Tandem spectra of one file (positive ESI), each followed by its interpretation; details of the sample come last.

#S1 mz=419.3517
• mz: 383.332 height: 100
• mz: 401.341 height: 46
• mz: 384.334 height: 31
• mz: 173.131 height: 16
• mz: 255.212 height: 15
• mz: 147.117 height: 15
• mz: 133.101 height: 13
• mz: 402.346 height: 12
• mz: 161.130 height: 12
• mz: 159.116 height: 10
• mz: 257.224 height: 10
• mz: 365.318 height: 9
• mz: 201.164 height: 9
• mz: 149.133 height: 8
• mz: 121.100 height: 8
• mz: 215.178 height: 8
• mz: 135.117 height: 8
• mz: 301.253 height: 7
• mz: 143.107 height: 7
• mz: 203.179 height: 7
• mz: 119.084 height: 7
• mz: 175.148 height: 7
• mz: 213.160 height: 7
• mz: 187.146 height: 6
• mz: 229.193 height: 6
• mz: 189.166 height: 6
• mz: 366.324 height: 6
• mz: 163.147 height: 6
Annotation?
Assigned ions: 401.341 C27H45O2+, 383.332 C27H43O+, 365.318 C27H41+, 159.116 C12H15+, 147.117 C11H15+, 133.101 C10H13+. Ion formula C27H47O3+; adduct and structure open. Class: Steroids and steroid derivatives. It comes off at 350 s.

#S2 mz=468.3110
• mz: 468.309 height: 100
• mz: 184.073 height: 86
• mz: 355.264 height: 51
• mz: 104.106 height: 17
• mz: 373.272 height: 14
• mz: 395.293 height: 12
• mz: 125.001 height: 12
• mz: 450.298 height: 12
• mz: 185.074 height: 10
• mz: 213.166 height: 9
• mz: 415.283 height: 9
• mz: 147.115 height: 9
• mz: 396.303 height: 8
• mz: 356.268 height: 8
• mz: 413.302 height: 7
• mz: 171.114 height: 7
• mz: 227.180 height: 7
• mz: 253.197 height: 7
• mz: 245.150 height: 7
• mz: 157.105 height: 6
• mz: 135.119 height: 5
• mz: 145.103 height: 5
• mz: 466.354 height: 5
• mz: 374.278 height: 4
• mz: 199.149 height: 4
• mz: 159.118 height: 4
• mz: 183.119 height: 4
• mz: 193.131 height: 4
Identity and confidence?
Main product ions: 395.293 C20H44O5P+, 184.073 C5H15NO4P+, 104.106 C5H14NO+. [M+H]+ of LPC 14:0, C22H46NO7P (rule-based lipid annotation). It comes off at 351 s.

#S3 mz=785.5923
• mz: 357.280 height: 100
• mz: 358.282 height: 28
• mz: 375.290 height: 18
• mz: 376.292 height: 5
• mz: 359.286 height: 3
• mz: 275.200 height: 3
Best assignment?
Fragment formulas: 375.290 C24H39O3+, 357.280 C24H37O2+. Ion formula C48H81O8+; adduct and structure open. Class: Steroids and steroid derivatives. It comes off at 352 s.
Chance of each structure for C24H40O4 [2M+H]+: 0.30 ChenoDeoxyCholic acid, CC(CCC(=O)O)C1CCC2C3C(O)CC4CC(O)CCC4(C)C3CCC12C; 0.06 Hyodeoxycholic acid, CC(CCC(=O)O)C1CCC2C3CC(O)C4CC(O)CCC4(C)C3CCC12C; 0.64 none of these

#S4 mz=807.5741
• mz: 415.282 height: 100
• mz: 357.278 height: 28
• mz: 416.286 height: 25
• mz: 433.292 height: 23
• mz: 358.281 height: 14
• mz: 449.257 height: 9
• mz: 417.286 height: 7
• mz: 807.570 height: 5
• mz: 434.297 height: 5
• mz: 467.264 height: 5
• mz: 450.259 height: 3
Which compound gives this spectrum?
Ion formula C48H80NaO8+; adduct and structure open. Class: Steroids and steroid derivatives. It comes off at 356 s.

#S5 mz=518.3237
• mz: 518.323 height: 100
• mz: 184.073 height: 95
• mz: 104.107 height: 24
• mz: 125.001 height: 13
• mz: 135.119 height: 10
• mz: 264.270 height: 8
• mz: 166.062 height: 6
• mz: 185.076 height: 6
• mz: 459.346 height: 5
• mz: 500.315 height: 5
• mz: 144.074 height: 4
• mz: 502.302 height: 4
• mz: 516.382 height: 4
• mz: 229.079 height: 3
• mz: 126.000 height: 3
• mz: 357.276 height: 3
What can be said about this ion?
Fragments are those of a lysophosphatidylcholine. Mass fits LPC 18:3, C26H48NO7P, as [M+H]+. It comes off at 357 s.

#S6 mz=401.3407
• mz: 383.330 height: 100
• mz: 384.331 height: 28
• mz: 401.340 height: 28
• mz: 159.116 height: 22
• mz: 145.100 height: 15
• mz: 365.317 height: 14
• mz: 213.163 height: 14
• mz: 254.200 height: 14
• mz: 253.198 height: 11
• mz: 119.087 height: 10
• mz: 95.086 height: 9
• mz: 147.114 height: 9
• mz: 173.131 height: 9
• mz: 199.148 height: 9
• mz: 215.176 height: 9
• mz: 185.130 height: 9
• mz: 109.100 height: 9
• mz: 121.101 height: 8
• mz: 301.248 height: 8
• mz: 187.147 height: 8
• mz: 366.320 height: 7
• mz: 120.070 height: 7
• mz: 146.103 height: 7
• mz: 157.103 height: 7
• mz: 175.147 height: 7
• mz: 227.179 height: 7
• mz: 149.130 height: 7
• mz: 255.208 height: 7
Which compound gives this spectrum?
Main product ions: 383.330 C27H43O+, 213.163 C16H21+, 159.116 C12H15+, 95.086 C7H11+. Ion formula C27H45O2+; adduct and structure open. Class: Steroids and steroid derivatives. It comes off at 382 s.
Chance of each structure: 0.27 alfacalcidol, C=C1C(=CC=C2CCCC3(C)C2CCC3C(C)CCCC(C)C)CC(O)CC1O as [M+H]+; 0.04 7-Oxocholesterol, CC(C)CCCC(C)C1CCC2C3C(=O)C=C4CC(O)CCC4(C)C3CCC12C as [M+H]+; 0.04 7-Dehydrocholesterol 5,6-oxide, CC(C)CCCC(C)C1CCC2C3=CC4OC45CC(O)CCC5(C)C3CCC21C as [M+H]+; 0.04 5beta-cholestane-3alpha,7alpha,12alpha,26-tetrol, CC(CO)CCCC(C)C1CCC2C3C(O)CC4CC(O)CCC4(C)C3CC(O)C12C as [M+H-2H2O]+; 0.61 none of these

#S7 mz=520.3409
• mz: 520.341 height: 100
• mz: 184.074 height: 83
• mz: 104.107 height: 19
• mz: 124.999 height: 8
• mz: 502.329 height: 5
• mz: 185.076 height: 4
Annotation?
Fragment formulas: 184.074 C5H15NO4P+, 104.107 C5H14NO+. [M+H]+ of LPC 18:2, C26H50NO7P (rule-based lipid annotation). It comes off at 389 s.

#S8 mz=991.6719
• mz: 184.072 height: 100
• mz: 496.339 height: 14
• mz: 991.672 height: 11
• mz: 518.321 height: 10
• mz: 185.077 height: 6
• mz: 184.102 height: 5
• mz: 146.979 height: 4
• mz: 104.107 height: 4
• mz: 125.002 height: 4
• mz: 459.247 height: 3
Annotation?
Ion formula C48H101N2O14P2+; adduct and structure open. Class: Glycerophospholipids. It comes off at 403 s.

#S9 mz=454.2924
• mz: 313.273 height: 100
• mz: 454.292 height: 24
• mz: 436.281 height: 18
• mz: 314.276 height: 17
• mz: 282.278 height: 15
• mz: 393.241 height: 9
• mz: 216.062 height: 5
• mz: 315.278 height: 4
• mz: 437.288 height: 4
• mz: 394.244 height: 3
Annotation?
[M+H]+ of LPE 16:0, C21H44NO7P (rule-based lipid annotation). It comes off at 407 s.

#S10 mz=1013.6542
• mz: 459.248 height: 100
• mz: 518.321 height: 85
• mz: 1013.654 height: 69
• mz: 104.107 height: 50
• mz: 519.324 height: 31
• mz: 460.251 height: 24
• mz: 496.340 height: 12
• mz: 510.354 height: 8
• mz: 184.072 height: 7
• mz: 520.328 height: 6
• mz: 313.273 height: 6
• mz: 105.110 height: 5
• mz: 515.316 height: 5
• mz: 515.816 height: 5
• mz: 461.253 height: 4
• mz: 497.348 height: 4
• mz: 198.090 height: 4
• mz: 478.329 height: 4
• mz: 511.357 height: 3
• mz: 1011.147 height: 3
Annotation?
Ion formula C48H100N2NaO14P2+; adduct and structure open. Class: Glycerophospholipids. It comes off at 414 s.

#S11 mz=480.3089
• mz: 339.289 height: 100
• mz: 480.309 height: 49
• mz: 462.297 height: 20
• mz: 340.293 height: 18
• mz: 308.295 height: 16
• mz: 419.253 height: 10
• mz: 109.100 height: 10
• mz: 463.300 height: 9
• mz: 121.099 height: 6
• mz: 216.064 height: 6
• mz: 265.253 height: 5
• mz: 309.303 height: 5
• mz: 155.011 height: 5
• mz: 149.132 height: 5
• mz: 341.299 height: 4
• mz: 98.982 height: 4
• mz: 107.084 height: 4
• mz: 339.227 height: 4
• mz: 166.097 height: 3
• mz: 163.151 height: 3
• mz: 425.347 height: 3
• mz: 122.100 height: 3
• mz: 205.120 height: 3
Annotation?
Main product ions: 462.297 C23H45NO6P+, 419.253 C21H40O6P+, 339.289 C21H39O3+, 308.295 C20H38NO+, 265.253 C18H33O+, 216.064 C5H15NO6P+. Fragments are those of a lysophosphatidylethanolamine. Mass fits LPE 18:1, C23H46NO7P, as [M+H]+. It comes off at 426 s.

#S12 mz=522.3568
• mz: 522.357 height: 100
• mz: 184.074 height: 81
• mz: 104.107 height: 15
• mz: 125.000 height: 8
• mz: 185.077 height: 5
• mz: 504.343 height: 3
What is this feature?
Fragments: 504.343 C26H51NO6P+, 184.074 C5H15NO4P+, 125.000 C2H6O4P+, 104.107 C5H14NO+. [M+H]+ of LPC 18:1, C26H52NO7P (rule-based lipid annotation). It comes off at 431 s.

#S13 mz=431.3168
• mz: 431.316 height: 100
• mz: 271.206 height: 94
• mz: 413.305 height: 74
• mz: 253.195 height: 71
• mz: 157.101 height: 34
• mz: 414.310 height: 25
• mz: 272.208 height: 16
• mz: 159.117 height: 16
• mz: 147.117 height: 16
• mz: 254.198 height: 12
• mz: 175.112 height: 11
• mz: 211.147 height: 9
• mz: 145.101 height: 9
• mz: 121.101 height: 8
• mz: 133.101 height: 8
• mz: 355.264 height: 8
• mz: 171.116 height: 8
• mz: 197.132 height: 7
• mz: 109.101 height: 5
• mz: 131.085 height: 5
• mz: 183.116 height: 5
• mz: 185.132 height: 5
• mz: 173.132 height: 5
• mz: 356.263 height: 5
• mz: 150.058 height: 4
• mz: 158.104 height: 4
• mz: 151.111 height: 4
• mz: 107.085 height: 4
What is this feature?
Ion formula C27H43O4+; adduct and structure open. Class: Steroids and steroid derivatives. It comes off at 433 s.

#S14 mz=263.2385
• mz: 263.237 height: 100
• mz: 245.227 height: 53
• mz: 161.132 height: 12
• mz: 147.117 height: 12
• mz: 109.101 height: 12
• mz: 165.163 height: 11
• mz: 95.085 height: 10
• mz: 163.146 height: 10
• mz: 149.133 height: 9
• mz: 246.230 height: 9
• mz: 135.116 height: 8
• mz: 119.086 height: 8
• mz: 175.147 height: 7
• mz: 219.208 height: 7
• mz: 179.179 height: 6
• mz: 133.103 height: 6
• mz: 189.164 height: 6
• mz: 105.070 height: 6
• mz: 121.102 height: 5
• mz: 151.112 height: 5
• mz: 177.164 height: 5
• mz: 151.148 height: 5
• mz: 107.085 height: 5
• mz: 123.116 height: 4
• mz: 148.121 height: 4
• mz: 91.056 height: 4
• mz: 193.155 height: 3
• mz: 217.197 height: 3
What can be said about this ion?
Fragment formulas: 245.227 C18H29+, 161.132 C12H17+. Ion formula C18H31O+; adduct and structure open. Class: Fatty Acyls. It comes off at 448 s.

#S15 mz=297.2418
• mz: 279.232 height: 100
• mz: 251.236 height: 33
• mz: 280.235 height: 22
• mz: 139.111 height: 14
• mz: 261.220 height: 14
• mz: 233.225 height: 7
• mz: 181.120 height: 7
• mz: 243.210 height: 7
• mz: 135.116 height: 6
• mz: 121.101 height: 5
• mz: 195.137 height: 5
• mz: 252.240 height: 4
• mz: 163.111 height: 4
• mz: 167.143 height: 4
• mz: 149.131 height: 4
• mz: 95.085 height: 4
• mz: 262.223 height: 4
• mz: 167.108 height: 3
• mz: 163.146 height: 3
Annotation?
Assigned ions: 279.232 C18H31O2+, 261.220 C18H29O+, 251.236 C17H31O+, 139.111 C9H15O+. Likely formula C18H32O3 ([M+H]+, ion C18H33O3+). It comes off at 475 s.

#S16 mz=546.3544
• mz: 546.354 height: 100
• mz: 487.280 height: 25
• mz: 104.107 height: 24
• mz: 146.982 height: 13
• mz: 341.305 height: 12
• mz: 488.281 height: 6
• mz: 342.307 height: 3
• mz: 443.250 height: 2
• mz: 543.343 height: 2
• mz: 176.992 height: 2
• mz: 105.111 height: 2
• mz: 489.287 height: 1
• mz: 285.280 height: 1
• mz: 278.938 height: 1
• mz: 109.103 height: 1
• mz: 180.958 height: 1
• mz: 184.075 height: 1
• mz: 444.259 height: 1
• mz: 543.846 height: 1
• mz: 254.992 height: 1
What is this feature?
Fragment formulas: 487.280 C23H45NaO7P+, 341.305 C21H41O3+, 146.982 C2H5NaO4P+, 104.107 C5H14NO+. [M+Na]+ of LPC 18:0, C26H54NO7P; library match, given at the level the spectrum supports. (lysophosphatidylcholine). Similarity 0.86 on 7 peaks. It comes off at 478 s.

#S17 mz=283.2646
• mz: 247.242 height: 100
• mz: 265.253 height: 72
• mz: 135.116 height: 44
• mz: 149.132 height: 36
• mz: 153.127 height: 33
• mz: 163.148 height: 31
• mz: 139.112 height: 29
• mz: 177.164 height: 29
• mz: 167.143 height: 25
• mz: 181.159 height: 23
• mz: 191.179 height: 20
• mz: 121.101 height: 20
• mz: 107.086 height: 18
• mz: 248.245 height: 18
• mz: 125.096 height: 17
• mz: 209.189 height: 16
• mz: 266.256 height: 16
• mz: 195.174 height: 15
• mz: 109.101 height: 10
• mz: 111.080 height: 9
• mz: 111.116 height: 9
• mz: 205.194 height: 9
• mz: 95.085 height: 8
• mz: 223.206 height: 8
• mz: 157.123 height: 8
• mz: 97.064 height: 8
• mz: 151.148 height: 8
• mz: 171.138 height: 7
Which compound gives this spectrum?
Peaks explained: 265.253 C18H33O+, 247.242 C18H31+. Ion formula C18H35O2+; adduct and structure open. It comes off at 484 s.

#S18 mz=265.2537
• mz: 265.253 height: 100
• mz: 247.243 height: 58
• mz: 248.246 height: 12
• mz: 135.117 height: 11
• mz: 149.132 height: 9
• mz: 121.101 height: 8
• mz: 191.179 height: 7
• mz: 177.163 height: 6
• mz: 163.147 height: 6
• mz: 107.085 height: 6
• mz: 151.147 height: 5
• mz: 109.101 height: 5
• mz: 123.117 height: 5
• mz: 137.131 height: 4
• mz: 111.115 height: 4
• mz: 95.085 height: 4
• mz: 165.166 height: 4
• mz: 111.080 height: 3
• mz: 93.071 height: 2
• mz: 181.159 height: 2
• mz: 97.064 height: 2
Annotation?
Peaks explained: 247.243 C18H31+, 149.132 C11H17+, 135.117 C10H15+. Ion formula C18H33O+; adduct and structure open. It comes off at 485 s.

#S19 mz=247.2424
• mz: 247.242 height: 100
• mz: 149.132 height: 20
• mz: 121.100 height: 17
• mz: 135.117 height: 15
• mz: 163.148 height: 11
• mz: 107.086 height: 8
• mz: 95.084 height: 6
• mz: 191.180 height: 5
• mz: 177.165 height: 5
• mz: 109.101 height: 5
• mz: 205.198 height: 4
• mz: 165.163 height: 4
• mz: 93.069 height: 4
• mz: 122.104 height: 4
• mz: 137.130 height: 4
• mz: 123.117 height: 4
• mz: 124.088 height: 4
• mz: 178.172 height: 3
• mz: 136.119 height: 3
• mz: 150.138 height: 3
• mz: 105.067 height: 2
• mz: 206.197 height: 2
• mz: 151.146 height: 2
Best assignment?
Peaks explained: 149.132 C11H17+, 135.117 C10H15+. Ion formula C18H31+; adduct and structure open. It comes off at 485 s.

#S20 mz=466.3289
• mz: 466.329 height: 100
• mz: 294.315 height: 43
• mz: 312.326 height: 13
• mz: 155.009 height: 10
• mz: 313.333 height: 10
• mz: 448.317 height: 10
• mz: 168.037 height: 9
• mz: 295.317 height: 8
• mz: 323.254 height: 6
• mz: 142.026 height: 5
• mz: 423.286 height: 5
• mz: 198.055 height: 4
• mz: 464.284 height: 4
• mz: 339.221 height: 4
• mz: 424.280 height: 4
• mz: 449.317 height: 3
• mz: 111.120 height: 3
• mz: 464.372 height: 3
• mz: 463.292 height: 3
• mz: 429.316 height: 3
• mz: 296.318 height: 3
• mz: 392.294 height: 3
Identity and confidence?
Assigned ions: 448.317 C23H47NO5P+, 312.326 C20H42NO+, 294.315 C20H40N+, 142.026 C2H9NO4P+. Likely formula C23H48NO6P ([M+H]+, ion C23H49NO6P+). Class: Glycerophospholipids. It comes off at 488 s.
Chance of each structure for C23H48NO6P [M+H]+: 0.09 CCCCCCCCC=CCCCCCCCCNCCOP(=O)(O)OCC(O)CO (in silico); 0.91 none of these

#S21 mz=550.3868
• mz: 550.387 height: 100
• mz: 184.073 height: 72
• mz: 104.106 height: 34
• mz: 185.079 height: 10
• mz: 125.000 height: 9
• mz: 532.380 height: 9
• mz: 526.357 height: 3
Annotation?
Assigned ions: 184.073 C5H15NO4P+, 125.000 C2H6O4P+, 104.106 C5H14NO+. Fragments are those of a lysophosphatidylcholine. Mass fits LPC 20:1, C28H56NO7P, as [M+H]+. It comes off at 490 s.

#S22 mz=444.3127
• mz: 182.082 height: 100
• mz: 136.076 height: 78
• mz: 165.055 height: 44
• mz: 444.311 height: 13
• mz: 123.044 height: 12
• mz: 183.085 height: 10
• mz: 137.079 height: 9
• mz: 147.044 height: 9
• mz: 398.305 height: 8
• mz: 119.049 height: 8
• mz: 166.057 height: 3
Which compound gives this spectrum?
Assigned ions: 165.055 C9H9O3+, 147.044 C9H7O2+, 136.076 C8H10NO+, 123.044 C7H7O2+. [M+H]+ of FA 18:2 amide of tyrosine, C27H41NO4; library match, given at the level the spectrum supports. (N-acyl amide). It comes off at 501 s.

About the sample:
Organism or sample type: Homo sapiens
Acquired on: maXis
Study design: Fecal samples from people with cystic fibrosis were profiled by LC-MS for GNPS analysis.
Clinical group: cystic fibrosis
Material: feces
Study: CF Fecal study
MassIVE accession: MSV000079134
